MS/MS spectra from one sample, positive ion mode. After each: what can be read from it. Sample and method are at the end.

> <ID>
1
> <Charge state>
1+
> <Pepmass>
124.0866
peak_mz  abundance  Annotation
42.033  100  C2H4N+ (loss of C4H6N2)
54.986  5
55.934  12
56.965  6
66.033  15  C4H4N+ (loss of C2H6N2)
END
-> Likely formula C6H9N3 ([M+H]+, ion C6H10N3+). Elutes at 7.5 min.
Ranked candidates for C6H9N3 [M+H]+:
  2,4,6-trimethyl-1,3,5-triazine, Cc1nc(C)nc(C)n1, p=0.17
  2-amino-4,6-dimethylpyrimidine, Cc1cc(C)nc(N)n1, p=0.05
  Cyanomethine, Cc1cc(N)nc(C)n1, p=0.04
  not listed, p=0.74

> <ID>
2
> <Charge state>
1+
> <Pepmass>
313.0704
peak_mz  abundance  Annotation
43.016  11
43.054  13
70.979  7
78.045  6
81.033  9
84.960  13
107.011  8
128.061  18
129.070  8  C10H9+
141.069  19  C11H9+
148.051  8
155.047  6
155.085  7
159.081  18
170.069  7
185.057  11
198.069  11
201.090  9
213.054  63  C13H9O3+
214.062  41  C13H10O3+•
222.771  6
227.033  10  C13H7O4+ (loss of C4H6O2)
229.087  12
241.050  100  C14H9O4+ (loss of C3H4O2)
242.058  28  C14H10O4+•
245.043  6
251.033  11
252.042  9
253.050  11  C15H9O4+ (loss of C2H4O2)
254.022  6
256.073  6
257.079  14
269.044  61  C15H9O5+ (loss of C2H4O)
270.051  46  C15H10O5+•
285.074  20  C16H13O5+ (loss of CO)
298.048  13  C16H10O6+•
END
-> Level 3: C17H12O6 | [M+H]+ | Aflatoxin b1 or isomer | COc1cc2c(c3oc(=O)c4c(c13)CCC4=O)C1C=COC1O2. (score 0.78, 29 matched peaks). Elutes at 7.6 min.

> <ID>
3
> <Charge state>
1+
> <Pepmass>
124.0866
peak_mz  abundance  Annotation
40.986  10
42.034  100  C2H4N+ (loss of C4H6N2)
43.029  15
55.933  15
66.034  7  C4H4N+ (loss of C2H6N2)
78.035  5
83.061  94  C4H7N2+ (loss of C2H3N)
107.061  19  C6H7N2+ (loss of NH3)
124.086  72  C6H10N3+ (precursor)
END
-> Ion formula C6H10N3+; adduct and structure open. Elutes at 7.1 min.

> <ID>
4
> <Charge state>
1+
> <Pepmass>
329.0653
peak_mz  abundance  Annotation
43.017  6  C2H3O+
55.017  6  C3H3O+
115.054  7  C9H7+
128.062  13  C10H8+•
141.069  10  C11H9+
156.057  6
169.065  13  C12H9O+
171.044  9  C11H7O2+
183.045  8
184.052  9
185.059  12  C12H9O2+
187.075  7
196.053  6
197.059  14  C13H9O2+
198.066  7
199.039  25  C12H7O3+
199.075  8  C13H11O2+
200.047  100  C12H8O3+•
205.086  7
212.047  10  C13H8O3+•
213.054  24  C13H9O3+
214.062  76  C13H10O3+•
215.070  73  C13H11O3+
225.055  10  C14H9O3+
227.034  6  C13H7O4+
227.070  20  C14H11O3+
228.042  13  C13H8O4+•
240.042  21  C14H8O4+•
241.050  14  C14H9O4+ (loss of C3H4O3)
242.058  7
243.066  59  C14H11O4+ (loss of C3H2O3)
255.065  14  C15H11O4+ (loss of C2H2O3)
267.029  20
268.037  16  C15H8O5+•
283.060  12  C16H11O5+ (loss of CH2O2)
295.025  6
END
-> Ion formula C17H13O7+; adduct and structure open. Elutes at 7.2 min.

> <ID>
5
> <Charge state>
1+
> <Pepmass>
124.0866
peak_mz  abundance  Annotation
42.033  84  C2H4N+ (loss of C4H6N2)
55.933  8
66.034  8  C4H4N+ (loss of C2H6N2)
67.935  7
83.060  100  C4H7N2+ (loss of C2H3N)
107.061  40
124.087  83  C6H10N3+ (precursor)
END
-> Ion formula C6H10N3+; adduct and structure open. Elutes at 7.5 min.

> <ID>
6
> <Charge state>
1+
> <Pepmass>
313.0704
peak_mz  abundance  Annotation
41.038  5
79.017  7
108.019  4
115.053  9  C9H7+
122.037  4
128.064  5
141.069  13  C11H9+
158.073  11  C11H10O+•
159.080  6
169.065  13  C12H9O+
184.050  11
185.059  20  C12H9O2+
186.066  19  C12H10O2+•
187.076  7
196.052  7
197.060  6  C13H9O2+
198.068  10
199.038  7  C12H7O3+
200.045  5
201.092  9
213.054  44  C13H9O3+
214.063  51  C13H10O3+•
215.071  4
224.046  10  C14H8O3+•
227.033  8  C13H7O4+ (loss of C4H6O2)
228.042  4
229.086  4  C14H13O3+ (loss of C3O3)
241.050  100  C14H9O4+ (loss of C3H4O2)
242.056  20
243.026  4
243.066  5
253.048  12  C15H9O4+ (loss of C2H4O2)
257.081  11  C15H13O4+ (loss of C2O2)
269.045  52  C15H9O5+ (loss of C2H4O)
270.051  12
285.075  24  C16H13O5+ (loss of CO)
END
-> Neutral formula C17H12O6 ([M+H]+); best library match Aflatoxin b1, SMILES COc1cc2c(c3oc(=O)c4c(c13)CCC4=O)C1C=COC1O2. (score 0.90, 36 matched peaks). Elutes at 7.6 min.

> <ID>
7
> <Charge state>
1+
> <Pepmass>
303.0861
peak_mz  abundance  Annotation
51.023  22  C4H3+
95.013  72  C5H3O2+
95.074  3
115.053  53  C9H7+
128.062  100  C10H8+•
129.070  53  C10H9+
131.048  28
136.050  15
143.049  67  C10H7O+
145.063  80
145.124  4
147.044  21  C9H7O2+
152.059  15
152.079  8
157.068  30
163.124  9
169.064  69  C12H9O+
169.087  8
173.099  9
177.055  81  C10H9O3+
177.089  6
185.100  9
186.064  13
191.069  58  C11H11O3+
197.059  5  C13H9O2+
200.045  78
201.052  29
213.056  67
214.059  31
215.070  99  C13H11O3+ (loss of C3H4O3)
236.880  83
236.913  8
241.049  33  C14H9O4+ (loss of C2H6O2)
243.065  29  C14H11O4+ (loss of C2H4O2)
266.895  20
290.355  8
END
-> Ion formula C16H15O6+; adduct and structure open. Elutes at 7.3 min.
Ranked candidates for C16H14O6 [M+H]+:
  Nanaomycin A, CC1OC(CC(=O)O)CC2=C1C(=O)c1c(O)cccc1C2=O, p=0.25
  COc1cc(=O)oc(C=Cc2ccc3c(c2)OCO3)c1OC, p=0.03
  not listed, p=0.72

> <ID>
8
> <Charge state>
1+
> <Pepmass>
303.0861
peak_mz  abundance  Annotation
43.017  24
53.038  23  C4H5+
55.017  24  C3H3O+
67.053  26  C5H7+
68.997  26  C3HO2+
79.017  21  C5H3O+
79.055  26
91.055  42  C7H7+
115.054  34  C9H7+
117.069  52  C9H9+
121.064  19  C8H9O+
127.054  45  C10H7+
128.062  100  C10H8+•
129.071  65
131.048  74  C9H7O+
131.084  22
141.069  71  C11H9+
143.048  25  C10H7O+
145.029  23  C9H5O2+
145.065  57  C10H9O+
146.036  22  C9H6O2+•
149.096  18
158.072  90  C11H10O+•
169.065  68  C12H9O+
184.054  25
185.058  28  C12H9O2+
187.890  25
191.071  19  C11H11O3+
197.059  33  C13H9O2+
199.075  24  C13H11O2+
213.053  20
214.063  56  C13H10O3+•
215.070  60  C13H11O3+ (loss of C3H4O3)
241.019  19
242.055  28
243.064  29  C14H11O4+ (loss of C2H4O2)
END
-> Likely formula C16H14O6 ([M+H]+, ion C16H15O6+). Elutes at 7.3 min.
Ranked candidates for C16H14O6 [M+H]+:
  COc1cc(C=O)cc(-c2cc(C=O)cc(OC)c2O)c1O, p=0.16
  not listed, p=0.84

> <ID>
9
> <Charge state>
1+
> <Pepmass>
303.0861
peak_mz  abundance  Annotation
91.054  2
143.049  4
159.079  1
169.065  4
171.085  2
201.091  3  C13H13O2+
211.076  2  C14H11O2+ (loss of C2H4O4)
214.061  2
217.087  2
218.061  2
225.056  3
228.078  2
229.086  2  C14H13O3+ (loss of C2H2O3)
231.099  8
239.071  2  C15H11O3+ (loss of CH2O2 + H2O)
241.088  2
242.054  1
253.002  4
253.046  2
257.081  24  C15H13O4+ (loss of CH2O2)
259.096  3
261.076  2
262.107  2
267.064  3  C16H11O4+ (loss of 2 H2O)
285.076  45  C16H13O5+ (loss of H2O)
303.087  100  C16H15O6+ (precursor)
END
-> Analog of (R)Semivioxanthin (COc1cc(O)c2c(O)c3c(cc2c1)CC(C)OC3=O); mass difference +27.9949, +CO. Likely C16H14O6, observed as [M+H]+. Treat the relationship as a lead only. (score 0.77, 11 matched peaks). Elutes at 7.3 min.

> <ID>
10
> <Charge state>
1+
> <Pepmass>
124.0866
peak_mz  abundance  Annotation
42.033  100  C2H4N+ (loss of C4H6N2)
51.940  11
55.933  7
77.038  10
83.061  68  C4H7N2+ (loss of C2H3N)
107.889  4
124.087  57  C6H10N3+ (precursor)
END
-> Ion formula C6H10N3+; adduct and structure open. Elutes at 7.3 min.

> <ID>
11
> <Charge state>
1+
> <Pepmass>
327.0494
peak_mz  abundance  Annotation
116.061  9
128.062  11
141.069  16
142.039  9
144.057  35
147.079  8
171.045  18  C11H7O2+
172.051  33  C11H8O2+•
183.043  11  C12H7O2+
184.050  12
195.042  8
197.058  11  C13H9O2+
199.077  8
200.046  100  C12H8O3+•
211.039  16  C13H7O3+
212.046  44  C13H8O3+•
214.062  12
215.068  10
227.032  9
227.069  9  C14H11O3+ (loss of C3O4)
228.042  65  C13H8O4+•
239.033  61
240.041  32  C14H8O4+•
243.066  10  C14H11O4+ (loss of C3O3)
255.028  32
256.035  33  C14H8O5+•
266.020  10
267.028  8
268.039  19
271.061  17  C15H11O5+ (loss of C2O2)
281.004  9
283.024  29
284.031  46  C15H8O6+•
297.037  8  C16H9O6+ (loss of CH2O)
299.055  9  C16H11O6+ (loss of CO)
312.026  17
END
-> Likely formula C17H10O7 ([M+H]+, ion C17H11O7+). Elutes at 7.5 min.
Ranked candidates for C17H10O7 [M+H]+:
  COc1cc2c(c3oc(=O)c4c(c13)CC(=O)C4=O)C1C=COC1O2 (in silico), p=0.10
  COc1cc2oc3occc3c2c2oc(=O)c3c(c12)CCOC3=O, p=0.06
  Tephrosol, COc1cc2c(cc1O)oc(=O)c1c3cc4c(cc3oc21)OCO4, p=0.04
  2-Hydroxyflemichapparin C, COc1cc2oc(=O)c3c4cc5c(cc4oc3c2cc1O)OCO5, p=0.03
  Sophoracoumestan B, COc1c(O)ccc2c1oc(=O)c1c3cc4c(cc3oc21)OCO4, p=0.03
  not listed, p=0.74

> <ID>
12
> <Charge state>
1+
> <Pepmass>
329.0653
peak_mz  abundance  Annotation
200.046  1
242.056  1
243.065  12  C14H11O4+ (loss of C3H2O3)
270.052  2
283.059  9  C16H11O5+ (loss of CH2O2)
296.033  1
300.063  2
301.071  4  C16H13O6+ (loss of CO)
311.055  25  C17H11O6+ (loss of H2O)
329.066  100  C17H13O7+ (precursor)
END
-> Likely formula C17H12O7 ([M+H]+, ion C17H13O7+). Elutes at 7.2 min.
Ranked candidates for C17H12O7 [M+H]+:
  aflatoxin G1, COc1cc2c(c3oc(=O)c4c(c13)CCOC4=O)C1C=COC1O2, p=0.22
  Aflatoxin M1, COc1cc2c(c3oc(=O)c4c(c13)CCC4=O)C1(O)C=COC1O2, p=0.21
  Aflatoxin Q1, COc1cc2c(c3oc(=O)c4c(c13)C(O)CC4=O)C1C=COC1O2, p=0.16
  Aflatoxin B1 exo-8,9-epoxide, COc1cc2c(c3oc(=O)c4c(c13)CCC4=O)C1C(O2)OC2OC21, p=0.05
  not listed, p=0.36

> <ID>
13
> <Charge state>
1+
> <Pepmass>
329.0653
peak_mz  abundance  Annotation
128.061  18  C10H8+•
129.070  8  C10H9+
141.070  17  C11H9+
152.062  8
153.070  7  C12H9+
158.072  5
168.055  8
169.065  9  C12H9O+
171.080  5
181.065  7  C13H9O+
184.052  15  C12H8O2+•
185.059  11  C12H9O2+
187.075  6
190.061  5
196.052  5
199.039  23  C12H7O3+
200.047  100  C12H8O3+•
205.086  10
212.047  9
213.054  11  C13H9O3+
214.063  61  C13H10O3+•
215.070  65  C13H11O3+
225.055  7  C14H9O3+
226.062  8
227.069  15  C14H11O3+
228.042  19  C13H8O4+•
239.033  6
240.042  12  C14H8O4+•
241.049  10  C14H9O4+ (loss of C3H4O3)
242.058  10  C14H10O4+•
243.065  59  C14H11O4+ (loss of C3H2O3)
255.066  16  C15H11O4+ (loss of C2H2O3)
267.029  10
268.035  17  C15H8O5+•
283.062  12
295.023  9
END
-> Likely formula C17H12O7 ([M+H]+, ion C17H13O7+). Elutes at 7.2 min.
Ranked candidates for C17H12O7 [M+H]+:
  aflatoxin G1, COc1cc2c(c3oc(=O)c4c(c13)CCOC4=O)C1C=COC1O2, p=0.24
  Aflatoxin M1, COc1cc2c(c3oc(=O)c4c(c13)CCC4=O)C1(O)C=COC1O2, p=0.06
  not listed, p=0.70

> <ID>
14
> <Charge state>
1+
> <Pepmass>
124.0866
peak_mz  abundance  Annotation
42.033  100  C2H4N+ (loss of C4H6N2)
43.036  8
62.982  6
66.033  5  C4H4N+ (loss of C2H6N2)
67.935  11
83.060  53  C4H7N2+ (loss of C2H3N)
124.087  49  C6H10N3+ (precursor)
END
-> Ion formula C6H10N3+; adduct and structure open. Elutes at 7.1 min.

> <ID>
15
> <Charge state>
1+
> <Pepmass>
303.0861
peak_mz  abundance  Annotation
228.078  2
229.084  6
231.102  3
243.064  4  C14H11O4+ (loss of C2H4O2)
257.080  25  C15H13O4+ (loss of CH2O2)
259.096  7  C15H15O4+ (loss of CO2)
261.075  3  C14H13O5+ (loss of C2H2O)
267.067  6
285.076  68  C16H13O5+ (loss of H2O)
303.086  100  C16H15O6+ (precursor)
END
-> Likely formula C16H14O6 ([M+H]+, ion C16H15O6+). Elutes at 7.3 min.

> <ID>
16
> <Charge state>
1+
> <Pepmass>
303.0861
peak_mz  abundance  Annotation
97.028  4
123.043  4
128.062  9
135.007  5
145.064  4
158.074  4
169.064  8  C12H9O+
173.061  4
173.095  8  C12H13O+
183.077  5
187.075  9  C12H11O2+
189.091  5  C12H13O2+
191.071  5
197.059  7  C13H9O2+
199.073  6
200.046  7
201.055  8  C12H9O3+
201.090  12  C13H13O2+
202.097  4
203.106  4
213.090  4
215.071  14  C13H11O3+ (loss of C3H4O3)
216.081  6
217.083  4
219.068  5
227.069  7  C14H11O3+ (loss of C2H4O3)
229.086  27  C14H13O3+ (loss of C2H2O3)
231.101  12  C14H15O3+ (loss of C2O3)
239.071  6  C15H11O3+ (loss of CH2O2 + H2O)
243.064  5  C14H11O4+ (loss of C2H4O2)
245.080  5  C14H13O4+ (loss of C2H2O2)
257.081  100  C15H13O4+ (loss of CH2O2)
259.095  8  C15H15O4+ (loss of CO2)
270.054  7
285.076  50  C16H13O5+ (loss of H2O)
303.087  18  C16H15O6+ (precursor)
END
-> Likely formula C16H14O6 ([M+H]+, ion C16H15O6+). Elutes at 7.3 min.

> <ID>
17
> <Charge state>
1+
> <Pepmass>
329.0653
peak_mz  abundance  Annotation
215.070  1  C13H11O3+
239.069  1
243.065  13  C14H11O4+ (loss of C3H2O3)
261.075  1
270.053  1
282.049  1
283.060  10  C16H11O5+ (loss of CH2O2)
296.032  1
300.063  2
301.070  3  C16H13O6+ (loss of CO)
311.055  26  C17H11O6+ (loss of H2O)
329.066  100  C17H13O7+ (precursor)
END
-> Ion formula C17H13O7+; adduct and structure open. Likely class: Coumarins and derivatives. Elutes at 7.1 min.

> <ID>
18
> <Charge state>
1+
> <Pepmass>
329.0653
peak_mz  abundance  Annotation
115.054  10  C9H7+
128.062  14  C10H8+•
141.069  11  C11H9+
153.069  8  C12H9+
168.057  9
169.065  13  C12H9O+
171.043  8  C11H7O2+
184.051  12  C12H8O2+•
185.059  11  C12H9O2+
196.051  8
197.060  20  C13H9O2+
199.039  27  C12H7O3+
199.075  8  C13H11O2+
200.046  100  C12H8O3+•
205.086  7
211.039  7  C13H7O3+
212.047  13  C13H8O3+•
213.054  19  C13H9O3+
214.062  83  C13H10O3+•
215.070  97  C13H11O3+
224.047  7
225.055  15  C14H9O3+
226.060  8
227.071  15  C14H11O3+
228.042  15  C13H8O4+•
239.034  8
240.042  21  C14H8O4+•
241.050  19  C14H9O4+ (loss of C3H4O3)
242.057  7
243.065  63  C14H11O4+ (loss of C3H2O3)
253.049  7  C15H9O4+ (loss of C2H4O3)
255.065  23  C15H11O4+ (loss of C2H2O3)
267.029  18
268.037  15  C15H8O5+•
283.060  19  C16H11O5+ (loss of CH2O2)
295.022  8
END
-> Ion formula C17H13O7+; adduct and structure open. Elutes at 7.2 min.

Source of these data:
Sample origin: Aspergillus section Flavi
Acquired on: Agilent Quadrupole Time-of-Flight LC/MS
Study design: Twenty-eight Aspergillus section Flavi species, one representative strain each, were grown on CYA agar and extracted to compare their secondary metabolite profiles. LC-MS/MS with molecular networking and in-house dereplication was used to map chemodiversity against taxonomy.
Sample: medium: Czapek yeast agar (CYA); material: agar culture plugs; extract: isopropanol:ethyl acetate (1:3) with 1% formic acid; time: 7 days
Title: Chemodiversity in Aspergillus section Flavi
